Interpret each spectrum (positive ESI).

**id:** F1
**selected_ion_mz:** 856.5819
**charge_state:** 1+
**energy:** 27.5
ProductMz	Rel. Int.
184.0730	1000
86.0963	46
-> Lipid PC 42:9 (C50H82NO8P, [M+H]+); chains and positions are not fixed. Confidence 0.97. RT 14.8 min.
Annotated peaks: 86.0963: C5H12N+

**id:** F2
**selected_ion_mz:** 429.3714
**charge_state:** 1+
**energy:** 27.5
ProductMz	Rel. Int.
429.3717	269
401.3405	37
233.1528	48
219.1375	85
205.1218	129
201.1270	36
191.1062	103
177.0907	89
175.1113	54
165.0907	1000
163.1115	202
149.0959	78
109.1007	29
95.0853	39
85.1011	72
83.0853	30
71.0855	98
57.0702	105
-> The ion is C29H49O2+. Class: Prenol lipids. Confidence 0.99. RT 14.9 min.
Annotated peaks: 57.0702: C4H9+; 71.0855: C5H11+; 85.1011: C6H13+; 149.0959: C10H13O+; 163.1115: C11H15O+; 165.0907: C10H13O2+; 175.1113: C12H15O+; 177.0907: C11H13O2+; 191.1062: C12H15O2+; 205.1218: C13H17O2+; 219.1375: C14H19O2+; 233.1528: C15H21O2+ (loss of C14H28); 429.3717: C29H49O2+ (precursor)

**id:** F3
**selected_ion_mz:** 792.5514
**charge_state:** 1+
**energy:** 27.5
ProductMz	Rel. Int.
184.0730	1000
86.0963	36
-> Ion formula probably C45H79NO8P+. RT 14.9 min.

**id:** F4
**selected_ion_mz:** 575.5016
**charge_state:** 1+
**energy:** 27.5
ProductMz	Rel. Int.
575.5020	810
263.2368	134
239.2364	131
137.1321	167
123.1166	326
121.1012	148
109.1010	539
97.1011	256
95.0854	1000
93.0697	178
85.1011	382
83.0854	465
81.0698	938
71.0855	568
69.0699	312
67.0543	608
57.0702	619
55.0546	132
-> The ion is C37H67O4+. Confidence 1.00. RT 14.9 min.
Annotated peaks: 55.0546: C4H7+; 57.0702: C4H9+; 67.0543: C5H7+; 69.0699: C5H9+; 71.0855: C5H11+; 81.0698: C6H9+; 83.0854: C6H11+; 85.1011: C6H13+; 93.0697: C7H9+; 95.0854: C7H11+; 97.1011: C7H13+; 109.1010: C8H13+; 121.1012: C9H13+; 123.1166: C9H15+; 137.1321: C10H17+; 239.2364: C16H31O+; 263.2368: C18H31O+; 575.5020: C37H67O4+ (precursor)

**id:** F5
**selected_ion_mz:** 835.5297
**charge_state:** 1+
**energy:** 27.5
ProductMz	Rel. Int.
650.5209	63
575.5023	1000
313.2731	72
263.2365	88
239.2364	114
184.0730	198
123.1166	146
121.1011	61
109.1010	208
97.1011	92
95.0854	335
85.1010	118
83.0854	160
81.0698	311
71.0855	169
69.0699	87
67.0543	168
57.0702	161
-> C43H80O13P+; most likely C43H79O13P as [M+H]+. No structure assigned. Class: Glycerophospholipids. Confidence 0.94. RT 14.9 min.
Annotated peaks: 57.0702: C4H9+; 67.0543: C5H7+; 69.0699: C5H9+; 71.0855: C5H11+; 81.0698: C6H9+; 83.0854: C6H11+; 85.1010: C6H13+; 95.0854: C7H11+; 97.1011: C7H13+; 109.1010: C8H13+; 121.1011: C9H13+; 123.1166: C9H15+; 239.2364: C16H31O+; 263.2365: C18H31O+; 313.2731: C19H37O3+; 575.5023: C37H67O4+

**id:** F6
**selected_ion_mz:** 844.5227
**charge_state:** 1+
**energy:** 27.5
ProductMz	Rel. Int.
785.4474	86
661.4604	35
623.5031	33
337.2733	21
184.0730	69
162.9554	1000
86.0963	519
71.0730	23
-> Lipid PC 38:6 (C46H80NO8P, [M+K]+); chains and positions are not fixed. This ion alone may not settle the call. Confidence 0.92. RT 14.9 min.
Annotated peaks: 86.0963: C5H12N+; 162.9554: C2H5KO4P+

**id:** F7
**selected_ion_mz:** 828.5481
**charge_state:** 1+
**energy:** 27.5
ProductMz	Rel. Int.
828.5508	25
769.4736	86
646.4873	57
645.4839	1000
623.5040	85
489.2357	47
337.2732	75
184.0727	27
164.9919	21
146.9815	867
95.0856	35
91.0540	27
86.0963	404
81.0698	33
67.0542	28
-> C46H80NNaO8P+; most likely C46H80NO8P as [M+Na]+. No structure assigned. Class: Glycerophospholipids. Confidence 0.96. RT 14.9 min.
Annotated peaks: 86.0963: C5H12N+; 146.9815: C2H5NaO4P+; 337.2732: C21H37O3+; 489.2357: C25H39NaO6P+; 623.5040: C41H67O4+; 828.5508: C46H80NNaO8P+ (precursor)

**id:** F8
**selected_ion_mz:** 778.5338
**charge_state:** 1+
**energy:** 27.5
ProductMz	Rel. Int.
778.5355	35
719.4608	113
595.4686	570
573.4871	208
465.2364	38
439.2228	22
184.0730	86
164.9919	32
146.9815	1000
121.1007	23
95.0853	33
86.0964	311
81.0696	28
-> C42H78NNaO8P+; most likely C42H78NO8P as [M+Na]+. No structure assigned. Class: Glycerophospholipids. Confidence 0.94. RT 15.0 min.
Annotated peaks: 86.0964: C5H12N+; 146.9815: C2H5NaO4P+; 573.4871: C37H65O4+; 719.4608: C39H69NaO8P+ (loss of C3H9N); 778.5355: C42H78NNaO8P+ (precursor)

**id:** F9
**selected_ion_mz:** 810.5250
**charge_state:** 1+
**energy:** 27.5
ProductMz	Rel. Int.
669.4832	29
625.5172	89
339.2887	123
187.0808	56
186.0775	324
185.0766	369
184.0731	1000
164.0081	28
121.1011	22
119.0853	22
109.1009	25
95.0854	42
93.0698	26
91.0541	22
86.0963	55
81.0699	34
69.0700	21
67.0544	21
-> The ion is C44H77NO10P+. Confidence 1.00. RT 15.0 min.
Structure candidates, most likely first: 10% CCCCCCCCCCCCCCCC(=O)OCC(COP(=O)([O-])OCC[N+](C)(C)C)OC(=O)CCCC=CCC1C=CC(=O)C1=CC1OC1CCCCC as [M+H]+; 9% CCCCCC(=O)C=CC=CCCCCCCCC(=O)OCC(COP(=O)(O)OCC[N+](C)(C)C)OC(=O)CCCCCCCCc1oc(CCC)c(C)c1C as [M+H]+; 7% CCC=CCC(O)C=CC=CCCCCCCCC(=O)OC(COC(=O)CCCCCCCCc1oc(CCC)c(C)c1C)COP(=O)(O)OCC[N+](C)(C)C as [M+H]+; 7% CCC=CCC=CC=CC(O)CCCCCCCC(=O)OC(COC(=O)CCCCCCCCc1oc(CCC)c(C)c1C)COP(=O)(O)OCC[N+](C)(C)C as [M+H]+; 7% CCCCCC=CC=CC(=O)CCCCCCCC(=O)OCC(COP(=O)(O)OCC[N+](C)(C)C)OC(=O)CCCCCCCCc1oc(CCC)c(C)c1C as [M+H]+; 60% none of these
Annotated peaks: 86.0963: C5H12N+; 95.0854: C7H11+; 339.2887: C21H39O3+

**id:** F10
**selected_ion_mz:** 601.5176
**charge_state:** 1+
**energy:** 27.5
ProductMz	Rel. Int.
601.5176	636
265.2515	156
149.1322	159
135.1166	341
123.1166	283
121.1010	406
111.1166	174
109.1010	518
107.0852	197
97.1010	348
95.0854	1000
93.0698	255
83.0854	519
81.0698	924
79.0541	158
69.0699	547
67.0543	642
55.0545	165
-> The ion is C39H69O4+. Class: Glycerolipids. Confidence 0.99. RT 15.0 min.
Annotated peaks: 55.0545: C4H7+; 67.0543: C5H7+; 69.0699: C5H9+; 79.0541: C6H7+; 81.0698: C6H9+; 83.0854: C6H11+; 93.0698: C7H9+; 95.0854: C7H11+; 97.1010: C7H13+; 107.0852: C8H11+; 109.1010: C8H13+; 111.1166: C8H15+; 121.1010: C9H13+; 123.1166: C9H15+; 135.1166: C10H15+; 149.1322: C11H17+; 265.2515: C18H33O+; 601.5176: C39H69O4+ (precursor)

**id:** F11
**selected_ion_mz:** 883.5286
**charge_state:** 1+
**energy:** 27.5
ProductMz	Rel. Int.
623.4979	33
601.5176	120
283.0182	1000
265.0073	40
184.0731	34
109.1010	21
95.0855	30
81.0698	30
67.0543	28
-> C45H81NaO13P+; most likely C45H81O13P as [M+Na]+. No structure assigned. Confidence 0.95. RT 15.1 min.
Annotated peaks: 265.0073: C6H11NaO8P+; 283.0182: C6H13NaO9P+

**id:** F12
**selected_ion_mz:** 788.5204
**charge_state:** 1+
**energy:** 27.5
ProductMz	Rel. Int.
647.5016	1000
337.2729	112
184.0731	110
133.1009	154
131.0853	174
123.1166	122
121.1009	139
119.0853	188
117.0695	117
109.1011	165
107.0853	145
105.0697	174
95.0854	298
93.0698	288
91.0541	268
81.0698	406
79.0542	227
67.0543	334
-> The ion is C45H75NO8P+. Class: Glycerophospholipids. Confidence 1.00. RT 15.1 min.
Annotated peaks: 67.0543: C5H7+; 79.0542: C6H7+; 81.0698: C6H9+; 91.0541: C7H7+; 93.0698: C7H9+; 95.0854: C7H11+; 105.0697: C8H9+; 107.0853: C8H11+; 109.1011: C8H13+; 117.0695: C9H9+; 119.0853: C9H11+; 121.1009: C9H13+; 123.1166: C9H15+; 131.0853: C10H11+; 133.1009: C10H13+; 337.2729: C21H37O3+; 647.5016: C43H67O4+ (loss of C2H8NO4P)

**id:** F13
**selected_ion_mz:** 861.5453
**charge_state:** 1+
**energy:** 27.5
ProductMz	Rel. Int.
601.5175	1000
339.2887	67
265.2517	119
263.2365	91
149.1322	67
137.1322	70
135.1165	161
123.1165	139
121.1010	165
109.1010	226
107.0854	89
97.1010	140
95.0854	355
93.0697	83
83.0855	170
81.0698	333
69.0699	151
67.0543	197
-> C45H82O13P+; most likely C45H81O13P as [M+H]+. No structure assigned. Class: Glycerophospholipids. Confidence 0.95. RT 15.1 min.
Annotated peaks: 67.0543: C5H7+; 69.0699: C5H9+; 81.0698: C6H9+; 83.0855: C6H11+; 93.0697: C7H9+; 95.0854: C7H11+; 97.1010: C7H13+; 107.0854: C8H11+; 109.1010: C8H13+; 121.1010: C9H13+; 123.1165: C9H15+; 135.1165: C10H15+; 137.1322: C10H17+; 149.1322: C11H17+; 263.2365: C18H31O+; 265.2517: C18H33O+; 339.2887: C21H39O3+; 601.5175: C39H69O4+

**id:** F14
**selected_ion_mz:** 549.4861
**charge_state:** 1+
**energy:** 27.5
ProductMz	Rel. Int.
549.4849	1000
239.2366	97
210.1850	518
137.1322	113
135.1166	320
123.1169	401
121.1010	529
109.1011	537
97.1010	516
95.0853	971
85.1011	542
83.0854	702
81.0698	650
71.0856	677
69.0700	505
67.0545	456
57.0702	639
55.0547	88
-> The ion is C35H65O4+. Class: Glycerolipids. Confidence 1.00. RT 15.1 min.
Annotated peaks: 55.0547: C4H7+; 57.0702: C4H9+; 67.0545: C5H7+; 69.0700: C5H9+; 71.0856: C5H11+; 81.0698: C6H9+; 83.0854: C6H11+; 85.1011: C6H13+; 95.0853: C7H11+; 97.1010: C7H13+; 109.1011: C8H13+; 121.1010: C9H13+; 123.1169: C9H15+; 135.1166: C10H15+; 137.1322: C10H17+; 239.2366: C16H31O+; 549.4849: C35H65O4+ (precursor)

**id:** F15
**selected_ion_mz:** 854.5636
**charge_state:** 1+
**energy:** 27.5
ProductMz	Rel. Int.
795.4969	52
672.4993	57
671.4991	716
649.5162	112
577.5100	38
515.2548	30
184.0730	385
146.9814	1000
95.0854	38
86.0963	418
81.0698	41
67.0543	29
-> C48H82NNaO8P+; most likely C48H82NO8P as [M+Na]+. No structure assigned. Class: Glycerophospholipids. Confidence 0.93. RT 15.1 min.
Annotated peaks: 81.0698: C6H9+; 86.0963: C5H12N+; 146.9814: C2H5NaO4P+

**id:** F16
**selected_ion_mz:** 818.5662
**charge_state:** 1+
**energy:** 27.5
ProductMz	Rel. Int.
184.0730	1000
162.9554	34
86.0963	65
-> The ion is C47H81NO8P+. Class: Glycerophospholipids. Confidence 0.94. RT 15.2 min.
Annotated peaks: 86.0963: C5H12N+

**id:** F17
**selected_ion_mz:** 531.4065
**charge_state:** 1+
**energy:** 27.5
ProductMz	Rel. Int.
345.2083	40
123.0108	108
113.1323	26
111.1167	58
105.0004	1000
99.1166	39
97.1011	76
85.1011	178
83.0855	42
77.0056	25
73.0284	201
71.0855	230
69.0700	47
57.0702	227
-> C30H58O5S, [M+H]+: CCCCCCCCCCCCOC(=O)CCSCCC(=O)OCCCCCCC(O)CCCCC or an isomer (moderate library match). Chain isomers are possible. RT 15.2 min.
Annotated peaks: 71.0855: C5H11+; 73.0284: C3H5O2+; 77.0056: C2H5OS+; 83.0855: C6H11+; 85.1011: C6H13+; 97.1011: C7H13+; 99.1166: C7H15+; 105.0004: C3H5O2S+; 111.1167: C8H15+; 113.1323: C8H17+; 123.0108: C3H7O3S+; 345.2083: C18H33O4S+ (loss of C12H26O)

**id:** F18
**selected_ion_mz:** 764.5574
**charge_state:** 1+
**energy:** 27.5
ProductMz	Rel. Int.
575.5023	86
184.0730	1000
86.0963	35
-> Lipid: PC O-36:6 (C44H78NO7P, [M+H]+). Only the total of carbons and double bonds is known. RT 15.2 min.
Annotated peaks: 575.5023: C37H67O4+ (loss of C7H12NO3P)

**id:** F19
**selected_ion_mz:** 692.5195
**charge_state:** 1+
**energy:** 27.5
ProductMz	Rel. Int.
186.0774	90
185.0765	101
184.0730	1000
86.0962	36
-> [M+H]+ of PC 29:0, C37H74NO8P (rule-based lipid annotation). RT 15.2 min.

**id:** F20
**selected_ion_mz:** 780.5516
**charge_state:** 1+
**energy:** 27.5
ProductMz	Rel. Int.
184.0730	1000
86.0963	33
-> C44H79NO8P+; most likely C44H78NO8P as [M+H]+. No structure assigned. Class: Glycerophospholipids. Confidence 0.92. RT 15.2 min.

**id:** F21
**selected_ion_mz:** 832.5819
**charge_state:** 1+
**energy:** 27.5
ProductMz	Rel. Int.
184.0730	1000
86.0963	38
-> C48H83NO8P+; most likely C48H82NO8P as [M+H]+. No structure assigned. Class: Glycerophospholipids. Confidence 0.99. RT 15.2 min.

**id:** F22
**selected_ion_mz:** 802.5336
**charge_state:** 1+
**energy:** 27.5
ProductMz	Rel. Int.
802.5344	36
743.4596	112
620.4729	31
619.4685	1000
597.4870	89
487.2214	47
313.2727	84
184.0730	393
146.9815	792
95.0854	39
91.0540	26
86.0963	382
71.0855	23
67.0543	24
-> C44H78NNaO8P+; most likely C44H78NO8P as [M+Na]+. No structure assigned. Class: Glycerophospholipids. Confidence 0.96. RT 15.2 min.
Annotated peaks: 86.0963: C5H12N+; 146.9815: C2H5NaO4P+; 313.2727: C19H37O3+; 487.2214: C25H37NaO6P+; 597.4870: C39H65O4+; 743.4596: C41H69NaO8P+ (loss of C3H9N); 802.5344: C44H78NNaO8P+ (precursor)

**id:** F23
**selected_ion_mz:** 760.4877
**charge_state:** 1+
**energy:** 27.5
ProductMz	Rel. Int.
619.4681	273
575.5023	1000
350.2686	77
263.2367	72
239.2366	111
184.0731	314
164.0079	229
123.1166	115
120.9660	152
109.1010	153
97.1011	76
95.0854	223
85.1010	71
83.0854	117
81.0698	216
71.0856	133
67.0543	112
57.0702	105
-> The ion is C41H72NNaO8P+. Class: Glycerophospholipids. This ion alone may not settle the call. Confidence 0.93. RT 15.3 min.
Annotated peaks: 57.0702: C4H9+; 67.0543: C5H7+; 71.0856: C5H11+; 81.0698: C6H9+; 83.0854: C6H11+; 85.1010: C6H13+; 95.0854: C7H11+; 97.1011: C7H13+; 109.1010: C8H13+; 123.1166: C9H15+; 164.0079: C2H8NNaO4P+; 239.2366: C16H31O+; 263.2367: C18H31O+; 350.2686: C21H36NO3+; 619.4681: C39H64NaO4+ (loss of C2H8NO4P)

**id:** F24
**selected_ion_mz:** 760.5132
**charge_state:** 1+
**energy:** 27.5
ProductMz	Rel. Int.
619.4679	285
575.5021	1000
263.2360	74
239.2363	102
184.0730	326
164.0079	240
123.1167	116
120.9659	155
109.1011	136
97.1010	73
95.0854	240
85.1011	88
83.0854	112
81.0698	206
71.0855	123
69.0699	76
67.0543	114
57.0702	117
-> [M+H]+ of PS 34:2, C40H74NO10P (rule-based lipid annotation). RT 15.3 min.
Annotated peaks: 57.0702: C4H9+; 67.0543: C5H7+; 69.0699: C5H9+; 71.0855: C5H11+; 81.0698: C6H9+; 83.0854: C6H11+; 85.1011: C6H13+; 95.0854: C7H11+; 97.1010: C7H13+; 109.1011: C8H13+; 123.1167: C9H15+; 239.2363: C16H31O+; 263.2360: C18H31O+; 575.5021: C37H67O4+ (loss of C3H8NO6P); 619.4679: C34H68O7P+ (loss of C6H7NO3)

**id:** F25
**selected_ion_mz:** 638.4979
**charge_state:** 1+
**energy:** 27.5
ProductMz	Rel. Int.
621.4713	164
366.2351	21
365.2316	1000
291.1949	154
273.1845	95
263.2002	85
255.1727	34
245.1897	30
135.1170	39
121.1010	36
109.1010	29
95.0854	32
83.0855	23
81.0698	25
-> C37H68NO7+; most likely C37H64O7 as [M+NH4]+. No structure assigned. Confidence 0.87. RT 15.3 min.
Annotated peaks: 263.2002: C17H27O2+; 273.1845: C18H25O2+; 291.1949: C18H27O3+; 365.2316: C21H33O5+; 621.4713: C37H65O7+ (loss of NH3)

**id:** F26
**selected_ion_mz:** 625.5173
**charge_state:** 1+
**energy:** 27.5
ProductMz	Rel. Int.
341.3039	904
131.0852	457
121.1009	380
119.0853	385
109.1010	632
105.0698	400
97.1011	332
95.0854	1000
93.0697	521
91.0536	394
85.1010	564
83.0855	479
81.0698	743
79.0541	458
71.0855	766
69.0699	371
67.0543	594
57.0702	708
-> The ion is C41H69O4+. Confidence 0.99. RT 15.4 min.
Annotated peaks: 57.0702: C4H9+; 67.0543: C5H7+; 69.0699: C5H9+; 71.0855: C5H11+; 79.0541: C6H7+; 81.0698: C6H9+; 83.0855: C6H11+; 85.1010: C6H13+; 91.0536: C7H7+; 93.0697: C7H9+; 95.0854: C7H11+; 97.1011: C7H13+; 105.0698: C8H9+; 109.1010: C8H13+; 119.0853: C9H11+; 121.1009: C9H13+; 131.0852: C10H11+; 341.3039: C21H41O3+

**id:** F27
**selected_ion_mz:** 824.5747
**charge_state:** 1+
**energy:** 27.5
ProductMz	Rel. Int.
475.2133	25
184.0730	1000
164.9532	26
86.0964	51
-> Lipid PC 38:5;O (C46H82NO9P, [M+H]+); chains and positions are not fixed. Confidence 0.92. RT 15.4 min.
Annotated peaks: 86.0964: C5H12N+

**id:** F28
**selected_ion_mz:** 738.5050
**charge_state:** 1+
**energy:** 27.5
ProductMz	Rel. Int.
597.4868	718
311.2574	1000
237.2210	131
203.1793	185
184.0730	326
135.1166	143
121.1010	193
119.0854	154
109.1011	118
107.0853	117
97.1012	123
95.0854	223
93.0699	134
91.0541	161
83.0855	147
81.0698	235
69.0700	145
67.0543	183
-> The ion is C41H73NO8P+. Class: Glycerophospholipids. Confidence 1.00. RT 15.4 min.
Annotated peaks: 67.0543: C5H7+; 69.0700: C5H9+; 81.0698: C6H9+; 83.0855: C6H11+; 91.0541: C7H7+; 93.0699: C7H9+; 95.0854: C7H11+; 97.1012: C7H13+; 107.0853: C8H11+; 109.1011: C8H13+; 119.0854: C9H11+; 121.1010: C9H13+; 135.1166: C10H15+; 203.1793: C15H23+; 237.2210: C16H29O+; 311.2574: C19H35O3+; 597.4868: C39H65O4+ (loss of C2H8NO4P)

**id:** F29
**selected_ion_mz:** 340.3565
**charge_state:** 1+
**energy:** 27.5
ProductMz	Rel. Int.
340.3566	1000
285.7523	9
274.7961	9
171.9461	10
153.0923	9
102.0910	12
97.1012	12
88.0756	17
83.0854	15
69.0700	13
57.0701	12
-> The ion is C22H46NO+. Confidence 0.95. RT 15.4 min.
Structure candidates for C22H45NO [M+H]+, most likely first: 43% Docosanamide, CCCCCCCCCCCCCCCCCCCCCC(N)=O; 57% none of these
Annotated peaks: 57.0701: C4H9+; 69.0700: C5H9+; 83.0854: C6H11+; 88.0756: C4H10NO+; 97.1012: C7H13+; 102.0910: C5H12NO+; 340.3566: C22H46NO+ (precursor)

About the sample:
MS platform: Thermo Q Exactive Orbitrap
Run details: run type: pooled QC; method: positive mode; treatment: Control Diet; chromatography: Reversed phase; Imtakt Cadenza CD-C18 (150 x 2.1mm, 3um); material: Heart; sample source: Heart
Title: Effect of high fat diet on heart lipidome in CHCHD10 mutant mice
